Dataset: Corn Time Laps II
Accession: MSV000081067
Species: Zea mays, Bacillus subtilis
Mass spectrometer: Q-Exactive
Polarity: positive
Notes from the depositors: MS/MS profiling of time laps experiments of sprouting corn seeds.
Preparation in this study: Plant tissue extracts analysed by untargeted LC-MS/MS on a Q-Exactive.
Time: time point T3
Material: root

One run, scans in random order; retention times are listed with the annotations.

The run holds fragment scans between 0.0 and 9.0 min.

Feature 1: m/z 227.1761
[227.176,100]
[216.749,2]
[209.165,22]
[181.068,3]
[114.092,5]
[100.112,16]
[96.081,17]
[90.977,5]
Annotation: The ion is C12H23N2O2+. RT 0.9 min.
Peak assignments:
- 96.081 = C6H10N+ (C6H13NO2 lost)
- 100.112 = C6H14N+ (C6H9NO2 lost)
- 114.092 = C6H12NO+ (C6H11NO lost)
- 209.165 = C12H21N2O+ (H2O lost)
- 227.176 = C12H23N2O2+ (precursor)

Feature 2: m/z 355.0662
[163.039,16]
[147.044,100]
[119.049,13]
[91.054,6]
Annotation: The ion is C15H15O10+. RT 1.9 min.
Peak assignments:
- 91.054 = C7H7+
- 119.049 = C8H7O+
- 147.044 = C9H7O2+
- 163.039 = C9H7O3+ (C6H8O7 lost)

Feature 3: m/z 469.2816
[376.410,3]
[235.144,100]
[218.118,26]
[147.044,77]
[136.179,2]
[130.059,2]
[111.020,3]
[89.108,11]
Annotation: The ion is C26H37N4O4+. Class: Cinnamic acids and derivatives. RT 1.4 min.
Peak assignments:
- 89.108 = C4H13N2+
- 147.044 = C9H7O2+
- 218.118 = C13H16NO2+
- 235.144 = C13H19N2O2+

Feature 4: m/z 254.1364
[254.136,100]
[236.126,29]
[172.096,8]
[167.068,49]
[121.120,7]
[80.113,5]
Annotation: The ion is C11H21NNaO4+. RT 1.4 min.
Peak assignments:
- 167.068 = C7H12NaO3+ (C4H9NO lost)
- 172.096 = C8H14NO3+ (C3H7NaO lost)
- 236.126 = C11H19NNaO3+ (H2O lost)
- 254.136 = C11H21NNaO4+ (precursor)

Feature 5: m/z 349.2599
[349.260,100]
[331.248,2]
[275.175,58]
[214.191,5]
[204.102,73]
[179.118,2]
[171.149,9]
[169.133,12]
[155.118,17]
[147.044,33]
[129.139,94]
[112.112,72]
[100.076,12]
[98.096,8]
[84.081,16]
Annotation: Best ion formula, uncertain: C19H33N4O2+. RT 1.6 min.
Peak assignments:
- 84.081 = C5H10N+
- 98.096 = C6H12N+
- 100.076 = C5H10NO+
- 112.112 = C7H14N+
- 129.139 = C7H17N2+
- 147.044 = C9H7O2+
- 155.118 = C8H15N2O+ (C11H18N2O lost)
- 169.133 = C9H17N2O+ (C10H16N2O lost)
- 171.149 = C9H19N2O+ (C10H14N2O lost)
- 204.102 = C12H14NO2+ (C7H19N3 lost)
- 214.191 = C11H24N3O+ (C8H9NO lost)
- 275.175 = C16H23N2O2+ (C3H10N2 lost)
- 349.260 = C19H33N4O2+ (precursor)

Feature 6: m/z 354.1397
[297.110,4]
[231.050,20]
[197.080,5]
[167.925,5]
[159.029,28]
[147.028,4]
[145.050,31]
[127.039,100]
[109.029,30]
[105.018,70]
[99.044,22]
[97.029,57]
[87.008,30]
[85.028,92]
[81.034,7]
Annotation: Ion C13H24NO10+, likely [M+NH4]+ of C13H20O10; structure open. RT 0.8 min.
Peak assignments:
- 81.034 = C5H5O+
- 85.028 = C4H5O2+
- 87.008 = C3H3O3+
- 97.029 = C5H5O2+
- 99.044 = C5H7O2+
- 105.018 = C3H5O4+
- 109.029 = C6H5O2+
- 127.039 = C6H7O3+
- 145.050 = C6H9O4+
- 159.029 = C6H7O5+ (C7H17NO5 lost)
- 197.080 = C10H13O4+ (C3H11NO6 lost)

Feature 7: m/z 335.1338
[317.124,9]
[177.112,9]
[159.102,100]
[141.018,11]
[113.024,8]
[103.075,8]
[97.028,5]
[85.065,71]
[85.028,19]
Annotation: The ion is C14H23O9+. RT 2.0 min.
Peak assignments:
- 85.028 = C4H5O2+
- 85.065 = C5H9O+
- 97.028 = C5H5O2+
- 103.075 = C5H11O2+
- 113.024 = C5H5O3+
- 141.018 = C6H5O4+ (C8H18O5 lost)
- 159.102 = C8H15O3+ (C6H8O6 lost)
- 177.112 = C8H17O4+ (C6H6O5 lost)
- 317.124 = C14H21O8+ (H2O lost)

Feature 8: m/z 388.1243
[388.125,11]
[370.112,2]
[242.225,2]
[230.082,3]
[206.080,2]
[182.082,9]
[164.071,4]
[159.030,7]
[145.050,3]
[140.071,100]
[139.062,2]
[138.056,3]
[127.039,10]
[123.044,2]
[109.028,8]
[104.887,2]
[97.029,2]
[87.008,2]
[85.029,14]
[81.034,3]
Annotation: The ion is C16H22NO10+. RT 0.9 min.
Peak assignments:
- 85.029 = C4H5O2+
- 109.028 = C6H5O2+
- 127.039 = C6H7O3+
- 140.071 = C7H10NO2+
- 159.030 = C6H7O5+
- 164.071 = C9H10NO2+
- 182.082 = C9H12NO3+
- 388.125 = C16H22NO10+ (precursor)

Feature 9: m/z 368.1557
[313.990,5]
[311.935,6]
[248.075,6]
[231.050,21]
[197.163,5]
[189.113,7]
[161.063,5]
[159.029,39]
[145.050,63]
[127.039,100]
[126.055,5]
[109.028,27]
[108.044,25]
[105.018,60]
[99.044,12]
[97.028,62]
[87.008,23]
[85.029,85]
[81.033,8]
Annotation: The ion is C14H26NO10+. RT 2.3 min.
Peak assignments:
- 81.033 = C5H5O+
- 85.029 = C4H5O2+
- 87.008 = C3H3O3+
- 97.028 = C5H5O2+
- 99.044 = C5H7O2+
- 105.018 = C3H5O4+
- 109.028 = C6H5O2+
- 127.039 = C6H7O3+
- 145.050 = C6H9O4+
- 159.029 = C6H7O5+
- 189.113 = C9H17O4+ (C5H9NO6 lost)

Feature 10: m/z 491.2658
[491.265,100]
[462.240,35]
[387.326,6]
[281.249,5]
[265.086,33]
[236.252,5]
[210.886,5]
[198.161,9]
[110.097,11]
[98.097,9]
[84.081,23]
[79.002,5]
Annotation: The ion is C28H35N4O4+. RT 1.8 min.
Peak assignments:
- 79.002 = CH3O4+
- 84.081 = C5H10N+
- 98.097 = C6H12N+
- 110.097 = C7H12N+
- 198.161 = C10H20N3O+
- 265.086 = C17H13O3+
- 462.240 = C27H32N3O4+ (CH3N lost)
- 491.265 = C28H35N4O4+ (precursor)
Candidates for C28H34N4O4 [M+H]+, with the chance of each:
- O=C1CC2NCCCNC=CCCN(CCCN1)C(=O)C1c3cc2ccc3OC1c1ccc(O)cc1 (in silico), p=13%
- other, p=87%

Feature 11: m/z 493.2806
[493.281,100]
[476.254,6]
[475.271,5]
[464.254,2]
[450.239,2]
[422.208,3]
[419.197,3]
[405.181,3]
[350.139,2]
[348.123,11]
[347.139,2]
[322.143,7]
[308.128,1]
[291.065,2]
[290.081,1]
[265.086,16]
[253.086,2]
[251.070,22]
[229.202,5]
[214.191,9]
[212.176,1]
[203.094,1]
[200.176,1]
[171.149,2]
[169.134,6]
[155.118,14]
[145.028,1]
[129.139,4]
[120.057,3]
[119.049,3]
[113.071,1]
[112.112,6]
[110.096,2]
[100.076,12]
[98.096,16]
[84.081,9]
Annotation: The ion is C28H37N4O4+. Possibly formed in the source. RT 2.0 min.
Peak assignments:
- 84.081 = C5H10N+
- 98.096 = C6H12N+
- 100.076 = C5H10NO+
- 110.096 = C7H12N+
- 112.112 = C7H14N+
- 113.071 = C5H9N2O+
- 119.049 = C8H7O+
- 120.057 = C8H8O+•
- 129.139 = C7H17N2+
- 145.028 = C9H5O2+
- 155.118 = C8H15N2O+
- 169.134 = C9H17N2O+
- 171.149 = C9H19N2O+
- 200.176 = C10H22N3O+
- 212.176 = C11H22N3O+
- 214.191 = C11H24N3O+
- 229.202 = C11H25N4O+
- 251.070 = C16H11O3+
- 253.086 = C16H13O3+
- 265.086 = C17H13O3+
- 290.081 = C18H12NO3+
- 291.065 = C18H11O4+
- 308.128 = C19H18NO3+ (C9H19N3O lost)
- 322.143 = C20H20NO3+ (C8H17N3O lost)
- 347.139 = C21H19N2O3+ (C7H18N2O lost)
- 348.123 = C21H18NO4+ (C7H19N3 lost)
- 350.139 = C21H20NO4+ (C7H17N3 lost)
- 405.181 = C24H25N2O4+ (C4H12N2 lost)
- 419.197 = C25H27N2O4+ (C3H10N2 lost)
- 422.208 = C24H28N3O4+ (C4H9N lost)
- 450.239 = C26H32N3O4+ (C2H5N lost)
- 464.254 = C27H34N3O4+ (CH3N lost)
- 475.271 = C28H35N4O3+ (H2O lost)
- 476.254 = C28H34N3O4+ (NH3 lost)
- 493.281 = C28H37N4O4+ (precursor)

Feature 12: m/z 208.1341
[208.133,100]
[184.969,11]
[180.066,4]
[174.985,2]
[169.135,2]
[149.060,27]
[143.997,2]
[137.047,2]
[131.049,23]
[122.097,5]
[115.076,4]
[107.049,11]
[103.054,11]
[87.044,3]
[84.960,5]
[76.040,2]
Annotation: The ion is C12H18NO2+. RT 0.6 min.
Peak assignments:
- 76.040 = C2H6NO2+ (C10H12 lost)
- 87.044 = C4H7O2+ (C8H11N lost)
- 103.054 = C8H7+ (C4H11NO2 lost)
- 107.049 = C7H7O+ (C5H11NO lost)
- 115.076 = C6H11O2+ (C6H7N lost)
- 122.097 = C8H12N+ (C4H6O2 lost)
- 131.049 = C9H7O+ (C3H11NO lost)
- 149.060 = C9H9O2+ (C3H9N lost)
- 208.133 = C12H18NO2+ (precursor)

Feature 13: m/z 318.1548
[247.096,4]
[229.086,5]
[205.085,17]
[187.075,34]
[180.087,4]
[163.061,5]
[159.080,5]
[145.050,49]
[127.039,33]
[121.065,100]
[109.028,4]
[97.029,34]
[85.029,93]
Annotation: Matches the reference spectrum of Salidroside. Formula C14H20O7, ion [M+NH4]+, structure OCC1OC(OCCc2ccc(O)cc2)C(O)C(O)C1O. The isomer 2-[4-(2-hydroxyethyl)phenoxy]-6-(hydroxymethyl)oxane-3,4,5-triol (OCCc1ccc(OC2OC(CO)C(O)C(O)C2O)cc1) fits about as well. Class: Organic oxygen compounds / Organooxygen compounds. RT 1.2 min.
Peak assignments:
- 85.029 = C4H5O2+
- 97.029 = C5H5O2+
- 109.028 = C6H5O2+
- 121.065 = C8H9O+ (C6H15NO6 lost)
- 127.039 = C6H7O3+ (C8H17NO4 lost)
- 145.050 = C6H9O4+ (C8H15NO3 lost)
- 159.080 = C11H11O+ (C3H13NO6 lost)
- 187.075 = C12H11O2+ (C2H13NO5 lost)
- 205.085 = C12H13O3+ (C2H11NO4 lost)
- 229.086 = C14H13O3+ (H11NO4 lost)

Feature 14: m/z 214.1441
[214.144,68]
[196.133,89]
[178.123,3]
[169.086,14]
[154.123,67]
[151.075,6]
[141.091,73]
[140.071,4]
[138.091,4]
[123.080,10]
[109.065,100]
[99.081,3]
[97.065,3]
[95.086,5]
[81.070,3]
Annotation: Ion C11H20NO3+, likely [M+H]+ of C11H19NO3; structure open. RT 1.4 min.
Peak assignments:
- 95.086 = C7H11+ (C4H9NO3 lost)
- 109.065 = C7H9O+ (C4H11NO2 lost)
- 123.080 = C8H11O+ (C3H9NO2 lost)
- 141.091 = C8H13O2+ (C3H7NO lost)
- 151.075 = C9H11O2+ (C2H9NO lost)
- 154.123 = C9H16NO+ (C2H4O2 lost)
- 169.086 = C9H13O3+ (C2H7N lost)
- 196.133 = C11H18NO2+ (H2O lost)
- 214.144 = C11H20NO3+ (precursor)

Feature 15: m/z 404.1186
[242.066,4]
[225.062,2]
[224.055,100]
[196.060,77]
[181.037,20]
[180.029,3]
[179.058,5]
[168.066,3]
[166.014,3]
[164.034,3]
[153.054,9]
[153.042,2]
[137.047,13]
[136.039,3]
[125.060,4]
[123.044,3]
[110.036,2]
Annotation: The ion is C16H22NO11+. Class: Organooxygen compounds. RT 2.0 min.
Peak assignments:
- 137.047 = C7H7NO2+•
- 153.054 = C8H9O3+
- 181.037 = C8H7NO4+•
- 196.060 = C9H10NO4+
- 224.055 = C10H10NO5+ (C6H12O6 lost)
- 242.066 = C10H12NO6+ (C6H10O5 lost)

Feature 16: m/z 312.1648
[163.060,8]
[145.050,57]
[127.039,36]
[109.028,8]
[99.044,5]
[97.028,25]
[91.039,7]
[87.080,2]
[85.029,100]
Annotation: Ion C12H26NO8+, likely [M+NH4]+ of C12H22O8; structure open. RT 1.6 min.
Peak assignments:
- 85.029 = C4H5O2+
- 91.039 = C3H7O3+
- 97.028 = C5H5O2+
- 99.044 = C5H7O2+
- 109.028 = C6H5O2+
- 127.039 = C6H7O3+ (C6H19NO5 lost)
- 145.050 = C6H9O4+ (C6H17NO4 lost)
- 163.060 = C6H11O5+ (C6H15NO3 lost)

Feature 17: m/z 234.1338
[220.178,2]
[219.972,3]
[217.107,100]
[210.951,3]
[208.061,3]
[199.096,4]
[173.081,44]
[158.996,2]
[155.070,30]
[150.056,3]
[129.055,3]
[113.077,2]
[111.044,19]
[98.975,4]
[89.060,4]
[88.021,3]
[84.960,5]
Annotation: The ion is C10H20NO5+. RT 2.4 min.
Peak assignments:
- 89.060 = C4H9O2+ (C6H11NO3 lost)
- 111.044 = C6H7O2+ (C4H13NO3 lost)
- 155.070 = C8H11O3+ (C2H9NO2 lost)
- 173.081 = C8H13O4+ (C2H7NO lost)
- 199.096 = C10H15O4+ (H2O + NH3 lost)
- 217.107 = C10H17O5+ (NH3 lost)
